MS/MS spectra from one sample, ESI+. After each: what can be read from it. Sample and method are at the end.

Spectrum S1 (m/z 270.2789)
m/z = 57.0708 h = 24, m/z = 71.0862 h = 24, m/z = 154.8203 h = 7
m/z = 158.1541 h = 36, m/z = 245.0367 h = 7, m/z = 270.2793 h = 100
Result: Likely formula C17H35NO ([M+H]+, ion C17H36NO+). RT 469 s.
Peak assignments: m/z 57.0708 C4H9+; m/z 71.0862 C5H11+; m/z 158.1541 C9H20NO+; m/z 270.2793 C17H36NO+ (precursor)
Candidates for C17H35NO [M+H]+, with the chance of each: 0.28 N,N-bis(2-ethylhexyl)formamide, CCCCC(CC)CN(C=O)CC(CC)CCCC; 0.06 N,N-dioctylformamide, CCCCCCCCN(C=O)CCCCCCCC; 0.04 N-octylnonanamide, CCCCCCCCNC(=O)CCCCCCCC; 0.62 not listed

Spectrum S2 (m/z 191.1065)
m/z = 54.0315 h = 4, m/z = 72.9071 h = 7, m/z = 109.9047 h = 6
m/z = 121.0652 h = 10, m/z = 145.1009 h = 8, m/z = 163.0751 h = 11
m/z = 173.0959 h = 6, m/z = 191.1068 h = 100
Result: Composition C12H15O2+; not identified further. RT 474 s.
Peak assignments: m/z 121.0652 C8H9O+ (C4H6O lost); m/z 145.1009 C11H13+ (CH2O2 lost); m/z 163.0751 C10H11O2+ (C2H4 lost); m/z 173.0959 C12H13O+ (H2O lost); m/z 191.1068 C12H15O2+ (precursor)
Candidates for C12H14O2 [M+H]+, with the chance of each: 0.11 6-hydroxy-2,8-dimethyl-3,4-dihydro-2H-naphthalen-1-one, Cc1cc(O)cc2c1C(=O)C(C)CC2; 0.04 5-methoxy-1-methyl-3,4-dihydro-1H-naphthalen-2-one, COc1cccc2c1CCC(=O)C2C; 0.03 6-methoxy-3-methyl-3,4-dihydro-1H-naphthalen-2-one, COc1ccc2c(c1)CC(C)C(=O)C2; 0.82 not listed

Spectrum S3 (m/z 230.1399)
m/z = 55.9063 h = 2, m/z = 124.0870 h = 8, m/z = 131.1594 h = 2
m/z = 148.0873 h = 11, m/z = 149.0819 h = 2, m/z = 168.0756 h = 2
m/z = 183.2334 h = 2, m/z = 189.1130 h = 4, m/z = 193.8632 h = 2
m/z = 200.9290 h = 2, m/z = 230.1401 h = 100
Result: Composition C12H16N5+; not identified further. Class: Diazines. RT 491 s.
Peak assignments: m/z 124.0870 C6H10N3+; m/z 148.0873 C8H10N3+ (C4H6N2 lost); m/z 149.0819 C7H9N4+ (C5H7N lost); m/z 189.1130 C10H13N4+ (C2H3N lost); m/z 230.1401 C12H16N5+ (precursor)

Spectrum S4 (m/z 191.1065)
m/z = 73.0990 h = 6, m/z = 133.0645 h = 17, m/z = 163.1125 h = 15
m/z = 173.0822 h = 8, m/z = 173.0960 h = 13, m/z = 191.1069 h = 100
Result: Composition C12H15O2+; not identified further. RT 506 s.
Peak assignments: m/z 133.0645 C9H9O+ (C3H6O lost); m/z 163.1125 C11H15O+ (CO lost); m/z 173.0960 C12H13O+ (H2O lost); m/z 191.1069 C12H15O2+ (precursor)

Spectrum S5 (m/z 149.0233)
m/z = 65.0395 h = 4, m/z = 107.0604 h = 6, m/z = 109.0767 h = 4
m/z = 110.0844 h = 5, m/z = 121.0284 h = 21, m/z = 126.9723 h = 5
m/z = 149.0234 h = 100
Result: Composition C8H5O3+; not identified further. RT 510 s.
Peak assignments: m/z 65.0395 C5H5+ (C3O3 lost); m/z 121.0284 C7H5O2+ (CO lost); m/z 149.0234 C8H5O3+ (precursor)

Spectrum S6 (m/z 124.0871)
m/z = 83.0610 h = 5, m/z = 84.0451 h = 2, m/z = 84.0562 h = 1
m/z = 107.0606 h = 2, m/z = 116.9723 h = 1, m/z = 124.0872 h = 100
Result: Composition C6H10N3+; not identified further. Class: Diazines. RT 557 s.
Peak assignments: m/z 83.0610 C4H7N2+ (C2H3N lost); m/z 84.0562 C3H6N3+ (C3H4 lost); m/z 107.0606 C6H7N2+ (NH3 lost); m/z 124.0872 C6H10N3+ (precursor)

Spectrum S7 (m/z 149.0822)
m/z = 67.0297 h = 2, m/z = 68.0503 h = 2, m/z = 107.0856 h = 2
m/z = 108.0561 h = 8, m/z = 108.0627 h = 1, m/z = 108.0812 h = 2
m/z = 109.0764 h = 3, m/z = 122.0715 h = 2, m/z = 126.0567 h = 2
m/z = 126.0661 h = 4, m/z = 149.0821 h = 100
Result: Composition C7H9N4+; not identified further. RT 704 s.
Peak assignments: m/z 67.0297 C3H3N2+ (C4H6N2 lost); m/z 68.0503 C4H6N+ (C3H3N3 lost); m/z 108.0561 C5H6N3+ (C2H3N lost); m/z 109.0764 C6H9N2+ (CN2 lost); m/z 122.0715 C6H8N3+ (HCN lost); m/z 149.0821 C7H9N4+ (precursor)

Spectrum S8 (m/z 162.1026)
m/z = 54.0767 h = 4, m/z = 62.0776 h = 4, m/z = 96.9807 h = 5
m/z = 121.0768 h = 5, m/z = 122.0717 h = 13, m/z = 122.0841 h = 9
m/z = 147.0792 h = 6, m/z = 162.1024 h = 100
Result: Composition C9H12N3+; not identified further. RT 704 s.
Peak assignments: m/z 121.0768 C7H9N2+ (C2H3N lost); m/z 122.0717 C6H8N3+ (C3H4 lost); m/z 122.0841 C7H10N2+•; m/z 147.0792 C8H9N3+•; m/z 162.1024 C9H12N3+ (precursor)

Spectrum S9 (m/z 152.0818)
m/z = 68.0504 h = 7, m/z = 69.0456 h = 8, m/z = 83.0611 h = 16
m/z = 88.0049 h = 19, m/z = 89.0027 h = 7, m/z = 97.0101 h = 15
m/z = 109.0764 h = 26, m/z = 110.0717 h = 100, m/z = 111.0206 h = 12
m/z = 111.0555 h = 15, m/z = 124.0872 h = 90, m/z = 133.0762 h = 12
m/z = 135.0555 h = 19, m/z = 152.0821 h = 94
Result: Composition C7H10N3O+; not identified further. RT 705 s.
Peak assignments: m/z 68.0504 C4H6N+ (C3H4N2O lost); m/z 69.0456 C3H5N2+ (C4H5NO lost); m/z 83.0611 C4H7N2+ (C3H3NO lost); m/z 109.0764 C6H9N2+ (HNCO lost); m/z 110.0717 C5H8N3+ (C2H2O lost); m/z 111.0555 C5H7N2O+ (C2H3N lost); m/z 124.0872 C6H10N3+ (CO lost); m/z 135.0555 C7H7N2O+ (NH3 lost); m/z 152.0821 C7H10N3O+ (precursor)
Candidates for C7H11N3O2 [M+H-H2O]+, with the chance of each: 0.30 3-amino-4-(1H-imidazol-5-yl)butanoic acid, NC(CC(=O)O)Cc1cnc[nH]1; 0.04 1-Methyl-L-histidine, Cn1cnc(CC(N)C(=O)O)c1; 0.66 not listed

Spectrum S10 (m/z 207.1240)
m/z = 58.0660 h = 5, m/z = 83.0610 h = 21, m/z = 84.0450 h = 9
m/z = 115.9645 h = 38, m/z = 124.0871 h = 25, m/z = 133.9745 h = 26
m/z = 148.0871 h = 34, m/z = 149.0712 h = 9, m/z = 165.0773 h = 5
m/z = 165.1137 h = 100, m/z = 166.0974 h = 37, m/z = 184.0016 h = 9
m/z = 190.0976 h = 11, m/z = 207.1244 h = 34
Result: Composition C10H15N4O+; not identified further. RT 705 s.
Peak assignments: m/z 58.0660 C3H8N+; m/z 83.0610 C4H7N2+; m/z 84.0450 C4H6NO+; m/z 124.0871 C6H10N3+ (C4H5NO lost); m/z 148.0871 C8H10N3+ (C2H5NO lost); m/z 149.0712 C8H9N2O+ (C2H6N2 lost); m/z 165.0773 C7H9N4O+ (C3H6 lost); m/z 165.1137 C8H13N4+ (C2H2O lost); m/z 166.0974 C8H12N3O+ (C2H3N lost); m/z 190.0976 C10H12N3O+ (NH3 lost); m/z 207.1244 C10H15N4O+ (precursor)

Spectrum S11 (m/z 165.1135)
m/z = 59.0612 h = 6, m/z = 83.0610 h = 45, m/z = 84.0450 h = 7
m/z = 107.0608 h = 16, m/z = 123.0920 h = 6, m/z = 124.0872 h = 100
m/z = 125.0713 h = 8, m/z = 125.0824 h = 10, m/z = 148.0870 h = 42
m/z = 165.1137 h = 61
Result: Composition C8H13N4+; not identified further. RT 707 s.
Peak assignments: m/z 59.0612 C2H7N2+; m/z 83.0610 C4H7N2+ (C4H6N2 lost); m/z 107.0608 C6H7N2+ (C2H6N2 lost); m/z 123.0920 C7H11N2+ (CH2N2 lost); m/z 124.0872 C6H10N3+ (C2H3N lost); m/z 125.0824 C5H9N4+ (C3H4 lost); m/z 148.0870 C8H10N3+ (NH3 lost); m/z 165.1137 C8H13N4+ (precursor)

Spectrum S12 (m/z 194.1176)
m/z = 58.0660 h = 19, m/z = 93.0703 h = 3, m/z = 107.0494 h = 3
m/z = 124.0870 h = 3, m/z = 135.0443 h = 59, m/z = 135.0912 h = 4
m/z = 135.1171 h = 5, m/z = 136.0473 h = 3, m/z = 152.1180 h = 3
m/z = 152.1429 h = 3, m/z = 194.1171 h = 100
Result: Composition C11H16NO2+; not identified further. RT 707 s.
Peak assignments: m/z 58.0660 C3H8N+; m/z 93.0703 C7H9+; m/z 107.0494 C7H7O+ (C4H9NO lost); m/z 135.0443 C8H7O2+ (C3H9N lost); m/z 135.1171 C10H15+ (CHNO2 lost); m/z 194.1171 C11H16NO2+ (precursor)
Candidates for C11H16NO2 [M]+, with the chance of each: 0.38 (4-carboxyphenyl)methyl-trimethylazanium, C[N+](C)(C)Cc1ccc(C(=O)O)cc1; 0.62 not listed

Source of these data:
Species: Rattus norvegicus
MS platform: Q Exactive
Study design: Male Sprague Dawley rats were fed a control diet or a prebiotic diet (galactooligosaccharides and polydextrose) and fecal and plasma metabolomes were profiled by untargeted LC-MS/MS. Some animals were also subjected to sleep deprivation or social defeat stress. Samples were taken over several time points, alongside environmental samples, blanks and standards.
Sample metadata: time: time point 4; latitude and longitude as deposited: 42.06 N, 87.67 W; material: feces; treatment: prebiotic diet (GOS and polydextrose); strain: Sprague Dawley; method: C18 reverse phase, positive mode, Q Exactive; extract: methanol-water methanol-water (1:1); sleep: ad libitum
Data set: ONR Primary - Stool and Plasma
